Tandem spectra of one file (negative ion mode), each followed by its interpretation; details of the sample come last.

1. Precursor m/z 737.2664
59.014 / 1000 "C2H3O2-"
89.024 / 679 "C3H5O3-"
71.014 / 640 "C3H3O2-"
101.024 / 591 "C4H5O3-"
148.053 / 525 "C9H8O2-•"
505.172 / 487 "C25H29O11-"
163.076 / 359 "C10H11O2-"
113.024 / 328 "C5H5O3-"
119.035 / 277 "C4H7O4-"
429.140 / 267 "C19H25O11-"
341.088 / 254 "C15H17O9-"
68.998 / 188 "C3HO2-"
121.030 / 173 "C7H5O2-"
153.056 / 165 "C8H9O3-"
Call: C35H45O17-; most likely C35H46O17 as [M-H]-. No structure assigned. CE 27.5.

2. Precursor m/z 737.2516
191.056 / 1000 "C7H11O6-"
353.088 / 159 "C16H17O9-"
85.030 / 49 "C4H5O2-"
Call: Formula only (level 4): ion C31H45O20-; adduct uncertain. CE 27.5.

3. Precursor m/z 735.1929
285.040 / 1000 "C15H9O6-"
449.146 / 211 "C22H25O10-"
191.056 / 140 "C7H11O6-"
133.030 / 117 "C8H5O2-"
93.035 / 97 "C6H5O-"
286.044 / 67
151.004 / 59
173.046 / 53 "C7H9O5-"
135.045 / 52 "C8H7O2-"
Call: The ion is C37H35O16-. CE 27.5.

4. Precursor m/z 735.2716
373.114 / 1000 "C16H21O10-"
59.014 / 401 "C2H3O2-"
193.051 / 334 "C10H9O4-"
97.030 / 328 "C5H5O2-"
69.035 / 302 "C4H5O-"
71.014 / 218 "C3H3O2-"
89.024 / 218 "C3H5O3-"
149.061 / 142 "C9H9O2-"
101.024 / 107 "C4H5O3-"
123.045 / 101 "C7H7O2-"
191.056 / 99 "C7H11O6-"
93.035 / 88 "C6H5O-"
167.071 / 82 "C9H11O3-"
113.025 / 80 "C5H5O3-"
Call: Tentative composition C32H47O19-. CE 27.5.

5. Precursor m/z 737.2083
449.145 / 1000 "C22H25O10-"
93.035 / 708 "C6H5O-"
173.046 / 344 "C7H9O5-"
191.056 / 240 "C7H11O6-"
135.045 / 130 "C8H7O2-"
87.009 / 125 "C3H3O3-"
67.019 / 92 "C4H3O-"
111.045 / 85 "C6H7O2-"
450.149 / 85
59.014 / 77 "C2H3O2-"
71.014 / 71 "C3H3O2-"
275.092 / 71 "C15H15O5-"
134.037 / 69
556.312 / 50
Call: Formula only (level 4): C37H38O16, [M-H]-. CE 27.5.
